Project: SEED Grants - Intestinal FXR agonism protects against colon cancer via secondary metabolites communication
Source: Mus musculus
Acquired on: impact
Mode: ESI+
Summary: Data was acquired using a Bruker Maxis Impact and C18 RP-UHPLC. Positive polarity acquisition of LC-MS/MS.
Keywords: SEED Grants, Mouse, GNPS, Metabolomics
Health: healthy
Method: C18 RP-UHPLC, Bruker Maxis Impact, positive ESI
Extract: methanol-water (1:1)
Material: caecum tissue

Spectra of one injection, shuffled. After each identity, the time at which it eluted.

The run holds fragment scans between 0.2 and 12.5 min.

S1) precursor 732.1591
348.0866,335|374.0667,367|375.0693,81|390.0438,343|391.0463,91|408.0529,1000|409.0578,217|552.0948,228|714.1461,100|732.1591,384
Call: Level 4: C27H33F3NO19+. Retention time: 3.68 min.
Peak formulas, by exact mass: 408.0529: C15H13F3NO9+; 552.0948: C21H21F3NO13+; 714.1461: C27H31F3NO18+ (loss of H2O); 732.1591: precursor

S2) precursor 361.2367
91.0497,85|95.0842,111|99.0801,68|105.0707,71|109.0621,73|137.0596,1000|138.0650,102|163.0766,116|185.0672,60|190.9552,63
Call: Composition C22H33O4+; not identified further. Confidence 0.99. Retention time: 6.12 min.
Peak formulas, by exact mass: 99.0801: C6H11O+; 105.0707: C8H9+; 137.0596: C8H9O2+

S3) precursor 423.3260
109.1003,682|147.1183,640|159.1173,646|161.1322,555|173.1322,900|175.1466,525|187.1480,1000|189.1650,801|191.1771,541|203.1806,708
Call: Composition C29H43O2+; not identified further. May be an in-source fragment. Confidence 0.92. Retention time: 7.17 min.
Peak formulas, by exact mass: 109.1003: C8H13+; 159.1173: C12H15+; 161.1322: C12H17+; 173.1322: C13H17+; 187.1480: C14H19+

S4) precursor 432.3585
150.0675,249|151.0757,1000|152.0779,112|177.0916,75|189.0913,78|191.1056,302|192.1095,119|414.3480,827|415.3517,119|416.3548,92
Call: Formula only (level 4): C26H45N3O2, [M+H]+. Retention time: 8.49 min.
Peak formulas, by exact mass: 150.0675: C9H10O2+•; 151.0757: C9H11O2+; 177.0916: C11H13O2+; 189.0913: C12H13O2+; 191.1056: C12H15O2+; 414.3480: C26H44N3O+ (loss of H2O)

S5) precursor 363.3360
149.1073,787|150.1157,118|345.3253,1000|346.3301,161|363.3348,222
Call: Likely formula C23H42N2O ([M+H]+, ion C23H43N2O+). Confidence 0.92. Retention time: 6.80 min.
Peak formulas, by exact mass: 149.1073: C9H13N2+; 150.1157: C9H14N2+•; 345.3253: C23H41N2+ (loss of H2O); 363.3348: precursor

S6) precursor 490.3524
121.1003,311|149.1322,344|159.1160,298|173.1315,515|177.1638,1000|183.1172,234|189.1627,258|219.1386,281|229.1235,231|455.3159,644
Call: Likely formula C29H44O5 ([M+NH4]+, ion C29H48NO5+). Confidence 0.93. Retention time: 5.54 min.
Peak formulas, by exact mass: 121.1003: C9H13+; 149.1322: C11H17+; 159.1160: C12H15+; 173.1315: C13H17+; 177.1638: C13H21+; 183.1172: C14H15+; 189.1627: C14H21+; 455.3159: C29H43O4+ (loss of H2O + NH3)

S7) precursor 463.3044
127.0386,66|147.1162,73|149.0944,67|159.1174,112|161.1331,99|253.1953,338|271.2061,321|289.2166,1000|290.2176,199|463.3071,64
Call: Likely formula C27H42O6 ([M+H]+, ion C27H43O6+). Confidence 0.91. Retention time: 5.85 min.
Peak formulas, by exact mass: 127.0386: C6H7O3+; 147.1162: C11H15+; 159.1174: C12H15+; 161.1331: C12H17+; 253.1953: C19H25+; 271.2061: C19H27O+; 289.2166: C19H29O2+; 463.3071: precursor

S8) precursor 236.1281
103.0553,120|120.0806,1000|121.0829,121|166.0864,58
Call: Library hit: Phe-C4:0; C13H17NO3; [M+H]+; C(CC)C(=O)NC(Cc1ccccc1)C(=O)O. Retention time: 3.84 min.
Peak formulas, by exact mass: 120.0806: C8H10N+ phenylalanine immonium; 166.0864: C9H12NO2+ from *NC(Cc1ccccc1)C(=O)O

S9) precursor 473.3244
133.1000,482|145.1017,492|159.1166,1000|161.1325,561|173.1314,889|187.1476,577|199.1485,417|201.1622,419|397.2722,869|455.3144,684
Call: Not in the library, but it fragments like Dumortierigenin (CC1(C)CC(O)C23CC(OC2=O)C2(C)C(=CCC4C5(C)CCC(O)C(C)(C)C5CCC42C)C3C1) offset by +1.9793 = +O -CH2. That gives C29H44O5 ([M+H]+). The scaffold is a hypothesis. Retention time: 5.09 min.
Peak formulas, by exact mass: 133.1000: C10H13+; 145.1017: C11H13+; 159.1166: C12H15+; 161.1325: C12H17+; 173.1314: C13H17+; 187.1476: C14H19+; 199.1485: C15H19+

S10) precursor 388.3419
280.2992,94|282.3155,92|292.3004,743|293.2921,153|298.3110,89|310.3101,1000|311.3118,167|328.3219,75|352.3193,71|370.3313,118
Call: Likely formula C22H45NO4 ([M+H]+, ion C22H46NO4+). Confidence 0.96. Retention time: 7.27 min.
Peak formulas, by exact mass: 280.2992: C19H38N+; 282.3155: C19H40N+; 292.3004: C20H38N+ (loss of C2H8O4); 298.3110: C19H40NO+ (loss of C3H6O3); 310.3101: C20H40NO+ (loss of C2H6O3); 328.3219: C20H42NO2+ (loss of C2H4O2); 352.3193: C22H42NO2+ (loss of 2 H2O); 370.3313: C22H44NO3+ (loss of H2O)

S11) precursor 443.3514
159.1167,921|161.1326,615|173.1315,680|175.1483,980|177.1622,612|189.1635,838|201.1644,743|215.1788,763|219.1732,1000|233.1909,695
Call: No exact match. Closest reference: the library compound, C=C(C)C1CCC2(C(=O)O)CCC3(C)C(CCC4C5(C)CCC(=O)C(C)(C)C5C(O)CC43C)C12 ([M+H]+ 471.3469), shifted by -27.9949 (-CO). So [M+H]+ of C29H46O3. The formula is firmer than the structure. Retention time: 6.66 min.
Peak formulas, by exact mass: 159.1167: C12H15+; 161.1326: C12H17+; 173.1315: C13H17+; 175.1483: C13H19+; 189.1635: C14H21+; 201.1644: C15H21+; 215.1788: C16H23+; 219.1732: C15H23O+

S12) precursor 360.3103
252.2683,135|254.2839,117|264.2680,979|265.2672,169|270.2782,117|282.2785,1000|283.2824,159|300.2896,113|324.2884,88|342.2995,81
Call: Composition C20H42NO4+; not identified further. Confidence 1.00. Retention time: 6.57 min.
Peak formulas, by exact mass: 252.2683: C17H34N+; 254.2839: C17H36N+; 264.2680: C18H34N+ (loss of C2H8O4); 270.2782: C17H36NO+ (loss of C3H6O3); 282.2785: C18H36NO+ (loss of C2H6O3); 300.2896: C18H38NO2+ (loss of C2H4O2); 324.2884: C20H38NO2+ (loss of 2 H2O); 342.2995: C20H40NO3+ (loss of H2O)

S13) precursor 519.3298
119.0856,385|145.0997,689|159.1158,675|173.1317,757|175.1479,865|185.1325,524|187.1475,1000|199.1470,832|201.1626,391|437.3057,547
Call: Likely formula C30H46O7 ([M+H]+, ion C30H47O7+). Class: Prenol lipids. Confidence 0.98. Retention time: 4.60 min.
Peak formulas, by exact mass: 119.0856: C9H11+; 159.1158: C12H15+; 173.1317: C13H17+; 175.1479: C13H19+; 185.1325: C14H17+; 187.1475: C14H19+; 199.1470: C15H19+; 201.1626: C15H21+; 437.3057: C29H41O3+ (loss of CH6O4)

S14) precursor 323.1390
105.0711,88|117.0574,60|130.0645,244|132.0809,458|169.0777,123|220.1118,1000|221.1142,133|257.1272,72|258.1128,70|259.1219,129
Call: Likely formula C19H18N2O3 ([M+H]+, ion C19H19N2O3+). Confidence 0.93. Retention time: 3.66 min.
Peak formulas, by exact mass: 130.0645: C9H8N+; 132.0809: C9H10N+; 220.1118: C16H14N+; 257.1272: C15H17N2O2+ (loss of C4H2O); 258.1128: C15H16NO3+ (loss of C4H3N); 259.1219: C18H15N2+ (loss of CH2O2 + H2O)
Chance of each structure for C19H18N2O3 [M+H]+: O=C(CNC(Cc1ccccc1)C(=O)O)c1c[nH]c2ccccc12 (in silico) (16%); other (84%)

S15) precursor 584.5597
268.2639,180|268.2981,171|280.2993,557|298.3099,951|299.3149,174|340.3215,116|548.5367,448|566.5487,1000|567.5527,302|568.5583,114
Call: Likely formula C36H73NO4 ([M+H]+, ion C36H74NO4+). Class: Sphingolipids. Confidence 0.97. Retention time: 10.49 min.
Peak formulas, by exact mass: 268.2639: C17H34NO+; 280.2993: C19H38N+; 298.3099: C19H40NO+; 340.3215: C21H42NO2+; 566.5487: C36H72NO3+ (loss of H2O)

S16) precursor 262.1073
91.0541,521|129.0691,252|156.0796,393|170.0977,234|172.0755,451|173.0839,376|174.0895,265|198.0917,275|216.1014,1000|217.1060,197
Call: Likely formula C14H15NO4 ([M+H]+, ion C14H16NO4+). Confidence 0.90. Retention time: 3.70 min.
Peak formulas, by exact mass: 91.0541: C7H7+; 129.0691: C10H9+; 156.0796: C11H10N+; 172.0755: C11H10NO+ (loss of C3H6O3); 173.0839: C11H11NO+•; 198.0917: C13H12NO+ (loss of CH2O2 + H2O); 216.1014: C13H14NO2+ (loss of CH2O2)

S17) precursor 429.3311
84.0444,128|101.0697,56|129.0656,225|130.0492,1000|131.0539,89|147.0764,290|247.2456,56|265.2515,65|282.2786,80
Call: Likely formula C23H44N2O5 ([M+H]+, ion C23H45N2O5+). Class: Carboxylic acids and derivatives. Confidence 0.97. Retention time: 5.96 min.
Peak formulas, by exact mass: 84.0444: C4H6NO+; 129.0656: C5H9N2O2+; 130.0492: C5H8NO3+; 147.0764: C5H11N2O3+; 265.2515: C18H33O+; 282.2786: C18H36NO+

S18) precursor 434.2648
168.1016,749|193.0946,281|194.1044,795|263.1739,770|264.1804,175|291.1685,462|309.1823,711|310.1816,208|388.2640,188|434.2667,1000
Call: Composition C23H36N3O5+; not identified further. Confidence 0.94. Retention time: 3.95 min.
Peak formulas, by exact mass: 168.1016: C9H14NO2+; 194.1044: C10H14N2O2+•; 263.1739: C15H23N2O2+; 264.1804: C12H26NO5+; 434.2667: precursor

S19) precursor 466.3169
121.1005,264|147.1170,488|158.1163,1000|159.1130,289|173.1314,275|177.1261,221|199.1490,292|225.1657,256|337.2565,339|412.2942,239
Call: Composition C26H44NO6+; not identified further. Confidence 0.95. Retention time: 4.35 min.
Peak formulas, by exact mass: 121.1005: C9H13+; 147.1170: C11H15+; 158.1163: C8H16NO2+; 173.1314: C13H17+; 177.1261: C12H17O+; 337.2565: C17H37O6+

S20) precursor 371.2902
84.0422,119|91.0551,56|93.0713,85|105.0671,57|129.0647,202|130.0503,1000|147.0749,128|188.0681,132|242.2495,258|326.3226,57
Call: Composition C20H39N2O4+; not identified further. Confidence 0.98. Retention time: 6.39 min.
Peak formulas, by exact mass: 91.0551: C7H7+; 129.0647: C5H9N2O2+; 130.0503: C5H8NO3+

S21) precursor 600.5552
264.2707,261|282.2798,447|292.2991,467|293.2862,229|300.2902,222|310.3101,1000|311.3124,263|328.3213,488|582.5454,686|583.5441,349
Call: Likely formula C36H73NO5 ([M+H]+, ion C36H74NO5+). Class: Sphingolipids. Confidence 0.96. Retention time: 10.35 min.
Peak formulas, by exact mass: 282.2798: C18H36NO+; 292.2991: C20H38N+; 300.2902: C18H38NO2+; 310.3101: C20H40NO+; 328.3213: C20H42NO2+; 582.5454: C36H72NO4+ (loss of H2O)
